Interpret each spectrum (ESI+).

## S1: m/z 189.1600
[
67.0559 28
84.0817 1000 [C5H10N+ (loss of C4H11NO2)]
85.0633 22
85.0842 58
100.0770 22
130.0861 153 [C6H12NO2+ (loss of C3H9N)]
144.1384 171 [C8H18NO+ (loss of CH3NO)]
145.1376 15
189.1622 50 [C9H21N2O2+ precursor]
]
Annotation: C9H20N2O2, seen as [M+H]+. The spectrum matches Nepsilon,nepsilon,nepsilon-trimethyllysine, C[N+](C)(C)CCCCC(N)C(=O)[O-] (MSI level 2). Retention 16 s.

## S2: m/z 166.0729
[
91.0556 120
95.0498 157
105.0444 115
106.0663 98
107.0244 63 [C5H3N2O+ (loss of CH5N3)]
108.0432 74
110.0338 49
119.0476 66
120.0812 90
122.0609 73
123.0443 150
123.0659 133 [C5H7N4+ (loss of HNCO)]
124.0504 364 [C5H6N3O+ (loss of CH2N2)]
134.0621 51
135.0310 115 [C5H3N4O+ (loss of CH5N)]
147.0419 51
148.0633 46
149.0462 1000 [C6H5N4O+ (loss of NH3)]
150.0555 107
151.0514 49
153.0403 50
166.0729 459 [C6H8N5O+ precursor]
]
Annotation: Likely formula C6H7N5O ([M+H]+, ion C6H8N5O+). (p = 0.95). Retention 28 s.
Candidates for C6H7N5O [M+H]+, with the chance of each: 0.33 7-MeG, Cn1cnc2nc(N)nc(O)c21; 0.05 1-Methylguanine, Cn1c(N)nc2nc[nH]c2c1=O; 0.62 something else

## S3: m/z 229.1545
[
70.0652 193 [C4H8N+ (loss of C7H13NO3)]
96.0807 73 [C6H10N+ (loss of C5H11NO3)]
98.9780 65
100.0760 67 [C5H10NO+ (loss of C6H11NO2)]
112.0498 384
113.0341 139 [C4H5N2O2+ (loss of C7H16O)]
113.0546 61
114.0578 88
117.0544 77 [C5H9O3+ (loss of C6H12N2)]
120.0670 54
121.0773 66
122.0645 68
124.0746 114
136.0767 69 [C8H10NO+ (loss of C3H11NO2)]
142.0866 981 [C7H12NO2+ (loss of C4H9NO)]
143.0884 53
149.1096 86
164.0749 83
169.0961 63
188.1032 78
227.1401 97
229.1553 1000 [C11H21N2O3+ precursor]
]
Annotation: Composition C11H21N2O3+; not identified further. (p = 0.91). Retention 33 s.
Candidates, with the chance of each: 0.30 Tmap, CC(C(=O)N1CCCC1C(=O)[O-])[N+](C)(C)C as [M]+; 0.05 C[N+](C)(C)CCC(=O)N1CCCC1C(=O)O as [M]+ (in silico); 0.65 something else

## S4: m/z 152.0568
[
80.0261 47
92.0495 62
96.0456 45
104.0499 35
107.0343 40
108.0446 280
110.0349 339 [C4H4N3O+ (loss of CH2N2)]
110.0603 127
116.9309 79
122.0228 55
128.0466 50
134.0433 44
134.9417 118
135.0308 1000 [C5H3N4O+ (loss of NH3)]
136.0378 256 [C5H4N4O+•]
152.0566 217 [C5H6N5O+ precursor]
]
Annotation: Composition C5H6N5O+; not identified further. (p = 1.00). Retention 61 s.

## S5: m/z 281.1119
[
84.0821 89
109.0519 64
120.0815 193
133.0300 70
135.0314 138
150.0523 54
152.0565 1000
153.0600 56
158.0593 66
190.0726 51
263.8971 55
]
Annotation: No annotation. Retention 77 s.

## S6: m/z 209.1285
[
108.0689 14
121.0749 13
134.0841 12
149.1073 1000 [C9H13N2+ (loss of C2H4O2)]
150.1114 77
162.0561 11
163.1234 36
167.0722 11
191.1182 168 [C11H15N2O+ (loss of H2O)]
192.1198 18
209.1286 109 [C11H17N2O2+ precursor]
]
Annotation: Composition C11H17N2O2+; not identified further. (p = 0.99). Retention 184 s.

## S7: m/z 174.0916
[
84.0827 34
103.0532 57
104.0508 37
105.0459 69
107.0491 61 [C7H7O+ (loss of C4H5N)]
116.0486 48
128.0605 38
128.1069 116
129.0697 40 [C10H9+ (loss of CH3NO)]
130.0681 102
131.0730 204 [C9H9N+•]
133.0520 130 [C8H7NO+•]
144.0449 66 [C9H6NO+ (loss of C2H6)]
145.0902 46
146.0593 54 [C9H8NO+ (loss of C2H4)]
146.0992 107
148.0388 93
158.0596 73 [C10H8NO+ (loss of CH4)]
159.0685 212 [C10H9NO+•]
161.0483 48
162.0538 54
174.0918 1000 [C11H12NO+ precursor]
]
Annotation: Likely formula C11H11NO ([M+H]+, ion C11H12NO+). (p = 0.96). Retention 198 s.

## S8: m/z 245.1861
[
69.0712 80
84.0806 81 [C5H10N+ (loss of C7H15NO3)]
86.0970 1000 [C5H12N+ (loss of C7H13NO3)]
87.1022 52
91.0519 59
103.0545 139 [C8H7+ (loss of C4H18N2O3)]
107.0488 117 [C7H7O+ (loss of C5H18N2O2)]
110.0705 96
141.0655 56
144.0840 67
147.0942 63
198.1087 62
202.0856 50
212.1414 51
230.1034 47
243.1075 62
]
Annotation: Likely formula C12H24N2O3 ([M+H]+, ion C12H25N2O3+). (p = 0.94). Retention 207 s.
Candidates for C12H24N2O3 [M+H]+, with the chance of each: 0.09 Leucylleucine, CC(C)CC(N)C(=O)NC(CC(C)C)C(=O)O; 0.07 H-Leu-Ile-OH, CCC(C)C(NC(=O)C(N)CC(C)C)C(=O)O; 0.84 something else

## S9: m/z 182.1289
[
70.0660 44 [C4H8N+ (loss of C5H8N2O)]
79.0559 58
81.0707 104 [C6H9+ (loss of C3H7N3O)]
97.9690 46
109.0665 85
112.1122 40
121.0445 36
121.1000 80
124.0508 961 [C5H6N3O+ (loss of C4H10)]
125.0509 58
126.0671 183 [C5H8N3O+ (loss of C4H8)]
130.0672 33
138.0674 167 [C6H8N3O+ (loss of C3H8)]
139.0742 1000 [C6H9N3O+•]
140.0827 192 [C6H10N3O+ (loss of C3H6)]
140.9592 50
150.9575 53
152.0832 91
153.0898 117 [C7H11N3O+•]
158.9705 75
176.9800 48
182.1282 254 [C9H16N3O+ precursor]
]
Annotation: Likely formula C9H15N3O ([M+H]+, ion C9H16N3O+). (p = 0.96). Retention 223 s.

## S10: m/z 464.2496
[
72.0824 133
84.0824 245
86.0976 461
110.0697 161
120.0803 1000 [C8H10N+]
129.1027 127 [C6H13N2O+]
130.0670 183
136.0761 757 [C8H10NO+]
143.1196 113
156.0759 141
159.0932 155
175.0871 294 [C10H11N2O+]
189.0938 132
201.1234 160 [C9H17N2O3+]
207.1128 405 [C11H15N2O2+]
215.1413 161 [C13H17N3+•]
217.0852 167 [C11H11N3O2+•]
231.1691 142
234.1240 384 [C12H16N3O2+]
235.1127 384 [C17H15O+]
239.0925 110
262.1187 156 [C13H16N3O3+]
]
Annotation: Likely formula C22H33N5O6 ([M+H]+, ion C22H34N5O6+). (p = 0.91). Retention 229 s.
Candidates for C22H33N5O6 [M+H]+, with the chance of each: 0.11 CC(C)CC(NC(=O)C(Cc1ccccc1)NC(=O)C(N)CC(N)=O)C(=O)NC(C)C(=O)O (in silico); 0.04 CCC(C)C(NC(=O)C(Cc1ccccc1)NC(=O)C(N)CC(N)=O)C(=O)NC(C)C(=O)O (in silico); 0.85 something else

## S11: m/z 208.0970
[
79.0550 41 [C6H7+ (loss of C5H7NO3)]
84.9604 100
91.0554 181
103.0538 64 [C8H7+ (loss of C3H7NO3)]
105.0703 1000 [C8H9+ (loss of C3H5NO3)]
106.0731 75
122.9685 50
130.0650 54 [C9H8N+ (loss of C2H6O3)]
138.9662 46
156.9734 100
164.1407 63
174.9855 110
]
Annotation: Composition C11H14NO3+; not identified further. (p = 1.00). Retention 236 s.

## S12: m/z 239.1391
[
80.0518 57
84.0819 191
93.0725 82
107.0493 278 [C7H7O+ (loss of C5H12N2O2)]
110.0668 40
118.0647 47 [C8H8N+ (loss of C4H11NO3)]
120.0800 85 [C8H10N+ (loss of C4H9NO3)]
130.0870 38
134.0966 1000 [C9H12N+ (loss of C3H7NO3)]
135.0989 77
180.1056 36
197.1281 70 [C10H17N2O2+ (loss of C2H2O)]
221.1694 38
]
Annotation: Likely formula C12H18N2O3 ([M+H]+, ion C12H19N2O3+). Likely class: Carboxylic acids and derivatives. (p = 0.92). Retention 238 s.
Candidates for C12H18N2O3 [M+H]+, with the chance of each: 0.21 CC(=O)NC(CCCCn1cccc1)C(=O)O (in silico); 0.79 something else

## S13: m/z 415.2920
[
72.0820 159
84.0436 108 [C4H6NO+]
84.0825 70
86.0973 515 [C5H12N+]
110.0717 96 [C5H8N3+]
116.0706 93 [C5H10NO2+]
120.0808 198 [C8H10N+]
132.0997 81
136.0753 142 [C8H10NO+]
156.0752 62
157.1343 1000 [C8H17N2O+]
158.1389 88
159.0894 119
185.1285 518 [C9H17N2O2+]
185.1656 118 [C10H21N2O+]
186.1302 65
211.1455 63
231.1733 144
235.1089 63
273.1247 98
306.1203 57
413.2488 195
]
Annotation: Likely formula C20H38N4O5 ([M+H]+, ion C20H39N4O5+). (p = 0.95). Retention 239 s.

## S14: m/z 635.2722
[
86.0967 92 [C5H12N+]
110.0719 52 [C5H8N3+]
120.0803 55 [C8H10N+]
129.1019 55 [C6H13N2O+]
136.0750 92
140.0711 254 [C7H10NO2+]
148.0759 243 [C9H10NO+]
201.1229 55 [C9H17N2O3+]
233.1291 64 [C13H17N2O2+]
287.1393 501 [C16H19N2O3+]
288.1422 85
305.1499 1000 [C16H21N2O4+]
306.1524 217
450.2027 207 [C25H28N3O5+ (loss of C8H11NO4)]
451.2089 204 [C22H31N2O8+ (loss of C11H8N2O)]
452.2138 98
476.1832 56 [C26H26N3O6+ (loss of C7H13NO3)]
477.1866 53 [C23H29N2O9+ (loss of C10H10N2)]
478.1967 79 [C26H28N3O6+ (loss of C7H11NO3)]
591.2792 231
592.2828 106
617.2580 104
]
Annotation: Likely formula C33H38N4O9 ([M+H]+, ion C33H39N4O9+). (p = 0.91). Retention 255 s.

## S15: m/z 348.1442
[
107.0483 63 [C7H7O+]
110.0725 65
120.0784 89
121.0623 70
145.1011 47 [C11H13+]
147.1179 54 [C11H15+]
172.0784 47
179.0832 50
221.0959 72 [C16H13O+ (loss of C2H9NO5)]
225.0913 294 [C15H13O2+ (loss of C3H9NO4)]
239.1065 57 [C16H15O2+ (loss of C2H7NO4)]
249.0903 289
250.0951 95
253.0858 151 [C16H13O3+ (loss of C2H9NO3)]
267.1013 1000 [C17H15O3+ (loss of CH7NO3)]
268.1028 137
271.1000 85
277.0875 126
285.1110 92
295.0985 608
296.1008 88
325.0763 85
]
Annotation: Likely formula C18H18O6 ([M+NH4]+, ion C18H22NO6+). (p = 0.95). Retention 255 s.

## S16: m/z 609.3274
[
299.1390 63 [C17H19N2O3+]
301.1537 87
331.1664 84 [C18H23N2O4+]
343.1643 111
344.1747 102
358.1526 133 [C19H22N2O5+•]
359.1604 1000 [C19H23N2O5+]
360.1644 310
361.1645 52
464.2171 124
465.2242 94
466.2344 949 [C26H32N3O5+ (loss of C7H13NO2)]
467.2382 538
468.2476 379
469.2514 79
482.2257 109
483.2352 58
484.2437 100 [C26H34N3O6+ (loss of C7H11NO)]
485.2519 141 [C26H35N3O6+•]
591.3172 344 [C33H43N4O6+ (loss of H2O)]
592.3234 135
609.3329 72 [C33H45N4O7+ precursor]
]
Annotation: Likely formula C33H44N4O7 ([M+H]+, ion C33H45N4O7+). Likely class: Tetrapyrroles and derivatives. (p = 0.99). Retention 266 s.

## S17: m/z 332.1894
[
81.0708 392 [C6H9+]
93.0701 255 [C7H9+]
95.0853 262 [C7H11+]
107.0858 262 [C8H11+]
119.0863 247 [C9H11+]
121.0643 265 [C8H9O+]
131.0846 437
135.0806 350 [C9H11O+ (loss of C7H19NO3S)]
135.1178 237 [C10H15+ (loss of C6H15NO4S)]
145.1009 237 [C11H13+ (loss of C5H17NO4S)]
147.1174 236 [C11H15+ (loss of C5H15NO4S)]
149.1320 506 [C11H17+ (loss of C5H13NO4S)]
159.1161 582 [C12H15+ (loss of C4H15NO4S)]
173.1325 1000 [C13H17+ (loss of C3H13NO4S)]
177.1280 209 [C12H17O+ (loss of C4H13NO3S)]
183.1166 243 [C14H15+ (loss of C2H15NO4S)]
191.1441 695 [C13H19O+ (loss of C3H11NO3S)]
201.1274 651 [C14H17O+ (loss of C2H13NO3S)]
209.1545 282 [C13H21O2+ (loss of C3H9NO2S)]
219.1369 781
237.1481 379 [C14H21O3+ (loss of C2H9NOS)]
255.1601 184 [C14H23O4+ (loss of C2H7NS)]
]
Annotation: Composition C16H30NO4S+; not identified further. (p = 0.90). Retention 276 s.

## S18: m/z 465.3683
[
112.0754 112 [C6H10NO+]
114.0930 56
157.1344 50 [C8H17N2O+]
213.1647 42 [C16H21+]
295.2415 49
311.2367 49
319.2411 108
337.2522 94 [C24H33O+ (loss of C3H16N2O3)]
345.1427 49
394.3095 933 [C24H42O4+•]
395.3148 341
396.3152 49
411.3365 409 [C27H43N2O+ (loss of 3 H2O)]
412.3228 667 [C27H42NO2+ (loss of 2 H2O + NH3)]
413.3246 183
429.3474 474 [C27H45N2O2+ (loss of 2 H2O)]
430.3363 417
431.3368 122
447.3593 355 [C27H47N2O3+ (loss of H2O)]
448.3498 232
449.3479 85
465.3692 1000 [C27H49N2O4+ precursor]
]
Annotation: 1,3-diaminopropane-CA, CC(CCC(=O)NCCCN)C1CCC2C3C(O)CC4CC(O)CCC4(C)C3CC(O)C12C or a close isomer (C27H48N2O4, [M+H]+). Likely class: Steroids and steroid derivatives. (p = 0.93). Retention 290 s.
Candidates for C27H48N2O4 [M+H]+, with the chance of each: 0.36 1,3-diaminopropane-CA, CC(CCC(=O)NCCCN)C1CCC2C3C(O)CC4CC(O)CCC4(C)C3CC(O)C12C; 0.03 CC(CCC(=O)NCCCN)C1CCC2C3C(O)C(O)C4CC(O)CCC4(C)C3CCC12C (in silico); 0.61 something else

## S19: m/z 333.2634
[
79.0555 273
81.0706 704 [C6H9+]
93.0705 371 [C7H9+]
95.0862 1000 [C7H11+]
97.0648 204 [C6H9O+]
97.1020 238 [C7H13+]
107.0856 438 [C8H11+]
109.1015 868 [C8H13+]
119.0862 208 [C9H11+]
121.1015 536 [C9H13+]
123.1164 457 [C9H15+]
133.1012 351 [C10H13+]
135.1168 679 [C10H15+ (loss of C8H22O5)]
137.1321 183 [C10H17+ (loss of C8H20O5)]
145.1009 228 [C11H13+ (loss of C7H24O5)]
147.1172 315 [C11H15+ (loss of C7H22O5)]
149.1329 338 [C11H17+ (loss of C7H20O5)]
161.1327 367 [C12H17+ (loss of C6H20O5)]
163.1472 170
173.1327 252 [C13H17+ (loss of C5H20O5)]
261.2212 628 [C18H29O+ (loss of H8O4)]
279.2312 789
]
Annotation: Likely formula C18H36O5 ([M+H]+, ion C18H37O5+). Likely class: Fatty Acyls. (p = 0.98). Retention 307 s.

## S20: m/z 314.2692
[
69.0698 48 [C5H9+]
81.0703 37
93.0699 30
105.0696 42 [C8H9+]
107.0850 75 [C8H11+]
109.1011 32
114.1273 60 [C7H16N+]
128.1432 1000 [C8H18N+ (loss of C10H18O3)]
129.1448 62
133.1009 35
135.0849 33
157.1001 47
159.0860 26
159.1161 28
168.1385 303 [C10H18NO+ (loss of C8H18O2)]
169.1408 35
171.1160 28
182.1546 83 [C11H20NO+ (loss of C7H16O2)]
186.1503 203
200.1661 32
219.1366 35
294.2461 41
]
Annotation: Composition C18H36NO3+; not identified further. (p = 0.99). Retention 313 s.

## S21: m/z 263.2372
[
67.0554 193
79.0551 301 [C6H7+ (loss of C12H24O)]
81.0708 714 [C6H9+ (loss of C12H22O)]
91.0537 181 [C7H7+ (loss of C11H24O)]
93.0707 377 [C7H9+ (loss of C11H22O)]
95.0864 1000 [C7H11+ (loss of C11H20O)]
105.0440 117
105.0697 310 [C8H9+ (loss of C10H22O)]
107.0867 337
109.1018 632 [C8H13+ (loss of C10H18O)]
119.0868 227
121.1014 598 [C9H13+ (loss of C9H18O)]
123.1177 243 [C9H15+ (loss of C9H16O)]
133.1016 424 [C10H13+ (loss of C8H18O)]
135.1172 349 [C10H15+ (loss of C8H16O)]
147.1162 305 [C11H15+ (loss of C7H16O)]
149.1332 264 [C11H17+ (loss of C7H14O)]
161.1322 224 [C12H17+ (loss of C6H14O)]
163.1478 117 [C12H19+ (loss of C6H12O)]
175.1477 119 [C13H19+ (loss of C5H12O)]
245.2256 300
263.2361 436 [C18H31O+ precursor]
]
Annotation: Composition C18H31O+; not identified further. (p = 1.00). Retention 421 s.

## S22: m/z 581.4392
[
293.2093 52 [C16H30NaO3+]
294.2117 13
311.2195 231 [C16H32NaO4+]
312.2232 47
313.2220 6
329.2197 6
581.4392 1000 [C32H62NaO7+ precursor]
]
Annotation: Likely formula C32H62O7 ([M+Na]+, ion C32H62NaO7+). (p = 0.94). Retention 424 s.

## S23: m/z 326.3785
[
159.1169 53
184.2054 39 [C12H26N+ (loss of C10H22)]
186.2221 229 [C12H28N+ (loss of C10H20)]
187.2261 70
201.1645 40
242.1599 46
326.3783 1000 [C22H48N+ precursor]
]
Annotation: Didecyl-dimethylammonium, CCCCCCCCCC[N+](C)(C)CCCCCCCCCC or a close isomer (C22H48N, [M]+). (p = 0.93). Retention 472 s.
Candidates for C22H48N [M]+, with the chance of each: 0.93 Didecyl-dimethylammonium, CCCCCCCCCC[N+](C)(C)CCCCCCCCCC; 0.07 something else

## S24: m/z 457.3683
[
107.0860 60 [C8H11+]
109.1016 58 [C8H13+]
119.0859 86 [C9H11+]
121.1017 103 [C9H13+]
133.1010 103 [C10H13+]
135.1175 121 [C10H15+]
147.1170 129 [C11H15+]
153.0909 58 [C9H13O2+]
161.1335 106 [C12H17+]
163.1477 126 [C12H19+]
175.1492 57 [C13H19+]
189.1640 264 [C14H21+]
190.1679 93
191.1796 646 [C14H23+]
192.1829 118
201.1606 56
203.1795 1000 [C15H23+]
204.1825 157
205.1952 107 [C15H25+]
231.2094 84
249.1846 190 [C16H25O2+]
439.3609 82
]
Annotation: Composition C30H49O3+; not identified further. (p = 1.00). Retention 482 s.

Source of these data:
Source: Mus musculus
Acquired on: maXis
Preparation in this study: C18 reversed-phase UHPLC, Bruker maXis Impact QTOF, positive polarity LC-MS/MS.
Study design: Untargeted LC-MS/MS metabolomics of mouse samples from a study of type I and type II natural killer T cells in non-alcoholic steatohepatitis.
Method: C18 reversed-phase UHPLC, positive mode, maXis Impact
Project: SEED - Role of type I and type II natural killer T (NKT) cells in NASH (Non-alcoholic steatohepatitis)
